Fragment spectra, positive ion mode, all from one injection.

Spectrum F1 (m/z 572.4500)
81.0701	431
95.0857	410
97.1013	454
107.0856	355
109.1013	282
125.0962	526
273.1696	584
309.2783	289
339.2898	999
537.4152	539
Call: C32H62NO7+; most likely C32H58O7 as [M+NH4]+. No structure assigned. Class: Glycerolipids. RT = 6.1 min.
Assigned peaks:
537.4152 C32H57O6+ loss of H2O + NH3
339.2898 C21H39O3+
309.2783 C20H37O2+
273.1696 C14H25O5+
109.1013 C8H13+
107.0856 C8H11+
97.1013 C7H13+
95.0857 C7H11+
81.0701 C6H9+

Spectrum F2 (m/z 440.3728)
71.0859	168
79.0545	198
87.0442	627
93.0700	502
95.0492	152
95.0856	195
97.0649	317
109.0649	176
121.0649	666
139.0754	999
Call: Precursor ion composition C26H50NO4+; no structure assigned. RT = 6.3 min.
Assigned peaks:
139.0754 C8H11O2+
121.0649 C8H9O+
109.0649 C7H9O+
97.0649 C6H9O+
95.0856 C7H11+
95.0492 C6H7O+
93.0700 C7H9+
87.0442 C4H7O2+
79.0545 C6H7+
71.0859 C5H11+

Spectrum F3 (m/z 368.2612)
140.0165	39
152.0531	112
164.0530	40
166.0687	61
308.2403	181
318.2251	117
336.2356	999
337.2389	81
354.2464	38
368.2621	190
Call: C21H38NO2S+; most likely C21H37NO2S as [M+H]+. No structure assigned. Class: Azoles. RT = 6.3 min.
Assigned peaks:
368.2621 C21H38NO2S+ precursor
336.2356 C20H34NOS+ loss of CH4O
318.2251 C20H32NS+ loss of CH6O2
308.2403 C19H34NS+ loss of C2H4O2
166.0687 C9H12NS+
164.0530 C9H10NS+
152.0531 C8H10NS+
Candidates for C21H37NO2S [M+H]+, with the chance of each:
CCCCCCCCCCCCCCCc1sc(C)nc1C(=O)OC (in silico) (0.15)
CCCCCCCCCCCCCCCCc1scnc1C(=O)OC (in silico) (0.06)
methyl 2-amino-5-pentadecylthiophene-3-carboxylate, CCCCCCCCCCCCCCCc1cc(C(=O)OC)c(N)s1 (0.04)
none of these (0.75)

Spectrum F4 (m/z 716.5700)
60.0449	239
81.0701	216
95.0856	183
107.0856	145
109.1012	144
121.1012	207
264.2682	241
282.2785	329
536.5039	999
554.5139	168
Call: Lipid HexCer 34:1;O3 (C40H77NO9, [M+H]+); chains and positions are not fixed. RT = 6.4 min.
Assigned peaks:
554.5139 C34H68NO4+
536.5039 C34H66NO3+
282.2785 C18H36NO+
264.2682 C18H34N+
109.1012 C8H13+
107.0856 C8H11+
95.0856 C7H11+
81.0701 C6H9+
60.0449 C2H6NO+

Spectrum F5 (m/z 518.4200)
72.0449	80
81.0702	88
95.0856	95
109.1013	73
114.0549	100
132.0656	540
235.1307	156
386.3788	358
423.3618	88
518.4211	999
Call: Ion formula C32H56NO4+; adduct and structure open. Class: Steroids and steroid derivatives. RT = 6.4 min.
Assigned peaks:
518.4211 C32H56NO4+ precursor
423.3618 C30H47O+ loss of C2H9NO3
386.3788 C27H48N+
132.0656 C5H10NO3+
114.0549 C5H8NO2+
109.1013 C8H13+
95.0856 C7H11+
81.0702 C6H9+
72.0449 C3H6NO+

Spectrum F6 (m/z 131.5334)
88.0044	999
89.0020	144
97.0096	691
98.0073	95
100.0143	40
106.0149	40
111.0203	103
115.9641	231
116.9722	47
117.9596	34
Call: No confident match or formula. RT = 6.5 min

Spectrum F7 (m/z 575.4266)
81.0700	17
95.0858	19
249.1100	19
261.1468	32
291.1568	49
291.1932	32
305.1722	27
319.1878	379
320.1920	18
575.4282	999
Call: C33H60NaO6+; most likely C33H60O6 as [M+Na]+. No structure assigned. RT = 6.6 min.
Assigned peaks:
575.4282 C33H60NaO6+ precursor
319.1878 C17H28NaO4+
305.1722 C16H26NaO4+
291.1932 C16H28NaO3+
291.1568 C15H24NaO4+
261.1468 C14H22NaO3+
249.1100 C12H18NaO4+
95.0858 C7H11+
81.0700 C6H9+

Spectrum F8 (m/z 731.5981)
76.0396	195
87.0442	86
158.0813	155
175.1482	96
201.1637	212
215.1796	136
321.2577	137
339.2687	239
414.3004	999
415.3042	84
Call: C44H79N2O6+; most likely C44H75NO6 as [M+NH4]+. No structure assigned. Class: Steroids and steroid derivatives. RT = 6.7 min.
Assigned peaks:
414.3004 C26H40NO3+
339.2687 C24H35O+
321.2577 C24H33+
215.1796 C16H23+
201.1637 C15H21+
175.1482 C13H19+
158.0813 C7H12NO3+
87.0442 C4H7O2+
76.0396 C2H6NO2+
Candidates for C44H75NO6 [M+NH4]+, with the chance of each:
CCCCCCCCC=CCCCCCCCC(=O)OC1CCC2(C)C(C1)CC(O)C1C2CCC2(C)C(C(C)CCC(=O)NCC(=O)O)CCC12 (in silico) (0.11)
CCCCCCCCC=CCCCCCCCC(=O)OC1CCC2(C)C(CCC3C2CC(O)C2(C)C(C(C)CCC(=O)NCC(=O)O)CCC32)C1 (in silico) (0.04)
CCCCCCC(O)CC=CCCCCCCCC(=O)OC1CC2C(CCC3CCCCC32C)C2CCC(C(C)CCC(=O)NCC(=O)O)C12C (in silico) (0.03)
none of these (0.82)

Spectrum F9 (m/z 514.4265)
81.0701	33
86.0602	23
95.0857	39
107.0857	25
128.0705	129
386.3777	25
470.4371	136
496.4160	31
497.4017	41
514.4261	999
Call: Tentative composition C33H56NO3+. Class: Steroids and steroid derivatives. RT = 7.0 min.
Assigned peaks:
514.4261 C33H56NO3+ precursor
497.4017 C33H53O3+ loss of NH3
496.4160 C33H54NO2+ loss of H2O
470.4371 C32H56NO+ loss of CO2
386.3777 C27H48N+
128.0705 C6H10NO2+
107.0857 C8H11+
95.0857 C7H11+
86.0602 C4H8NO+
81.0701 C6H9+

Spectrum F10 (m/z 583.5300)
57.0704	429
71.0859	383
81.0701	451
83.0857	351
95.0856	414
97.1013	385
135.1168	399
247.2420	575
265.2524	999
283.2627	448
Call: C36H71O5+; most likely C36H70O5 as [M+H]+. No structure assigned. RT = 7.2 min.
Assigned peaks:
283.2627 C18H35O2+
265.2524 C18H33O+
247.2420 C18H31+
135.1168 C10H15+
97.1013 C7H13+
95.0856 C7H11+
83.0857 C6H11+
81.0701 C6H9+
71.0859 C5H11+
57.0704 C4H9+
Candidates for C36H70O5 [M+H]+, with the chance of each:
12-(12-hydroxyoctadecanoyloxy)octadecanoic acid, CCCCCCC(O)CCCCCCCCCCC(=O)OC(CCCCCC)CCCCCCCCCCC(=O)O (0.21)
12-(7-hydroxyoctadecanoyloxy)octadecanoic acid, CCCCCCCCCCCC(O)CCCCCC(=O)OC(CCCCCC)CCCCCCCCCCC(=O)O (0.05)
8-hydroxyoctadecanoyl 8-hydroxyoctadecanoate, CCCCCCCCCCC(O)CCCCCCC(=O)OC(=O)CCCCCCC(O)CCCCCCCCCC (0.04)
12-hydroxyoctadecanoyl 12-hydroxyoctadecanoate, CCCCCCC(O)CCCCCCCCCCC(=O)OC(=O)CCCCCCCCCCC(O)CCCCCC (0.03)
4-hydroxyoctadecanoyl 4-hydroxyoctadecanoate, CCCCCCCCCCCCCCC(O)CCC(=O)OC(=O)CCC(O)CCCCCCCCCCCCCC (0.03)
none of these (0.64)

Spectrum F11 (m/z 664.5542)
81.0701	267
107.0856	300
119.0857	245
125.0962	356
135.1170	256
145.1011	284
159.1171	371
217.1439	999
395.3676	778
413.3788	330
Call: Ion formula C40H74NO6+; adduct and structure open. This ion alone may not settle the call. RT = 7.2 min.
Assigned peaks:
413.3788 C29H49O+
217.1439 C11H21O4+
159.1171 C12H15+
145.1011 C11H13+
135.1170 C10H15+
119.0857 C9H11+
107.0856 C8H11+
81.0701 C6H9+

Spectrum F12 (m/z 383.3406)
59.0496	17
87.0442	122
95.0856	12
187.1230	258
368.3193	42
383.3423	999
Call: Ion formula C26H43N2+; adduct and structure open. RT = 7.3 min.
Assigned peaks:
383.3423 C26H43N2+ precursor
368.3193 C25H40N2+•
187.1230 C12H15N2+
95.0856 C7H11+

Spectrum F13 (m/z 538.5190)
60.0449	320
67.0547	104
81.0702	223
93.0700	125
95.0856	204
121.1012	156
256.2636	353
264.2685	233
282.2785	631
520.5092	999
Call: Lipid Cer 34:1;O2 (C34H67NO3, [M+H]+); chains and positions are not fixed. RT = 7.4 min.
Assigned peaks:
520.5092 C34H66NO2+ loss of H2O
282.2785 C18H36NO+
264.2685 C18H34N+
256.2636 C16H34NO+
95.0856 C7H11+
93.0700 C7H9+
81.0702 C6H9+
67.0547 C5H7+
60.0449 C2H6NO+

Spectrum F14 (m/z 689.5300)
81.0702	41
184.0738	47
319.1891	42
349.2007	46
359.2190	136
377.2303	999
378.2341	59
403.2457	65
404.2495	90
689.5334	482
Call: No annotation. RT = 7.4 min

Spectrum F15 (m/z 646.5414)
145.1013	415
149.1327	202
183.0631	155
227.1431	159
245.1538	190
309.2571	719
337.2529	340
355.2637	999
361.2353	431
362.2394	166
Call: C40H72NO5+; most likely C40H68O5 as [M+NH4]+. No structure assigned. Class: Steroids and steroid derivatives. RT = 7.7 min.
Assigned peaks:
355.2637 C24H35O2+
337.2529 C24H33O+
309.2571 C23H33+
245.1538 C16H21O2+
227.1431 C16H19O+
149.1327 C11H17+
145.1013 C11H13+
Candidates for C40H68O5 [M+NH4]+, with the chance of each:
CCCCCCCCCCCCCCCC(=O)OC1CCC2(C)C(CCC3C2CC(=O)C2(C)C(C(C)CCC(=O)O)CCC32)C1 (in silico) (0.14)
none of these (0.86)

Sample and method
Organism: Homo sapiens
Mass spectrometer: Q Exactive
Run details: clinical group: healthy; material: feces; extract: ethanol-water (9:1); method: C18 positive ESI, Q Exactive
Project: Amerindians UrbanizationGradient
Tags: feces, urine, skin, urban
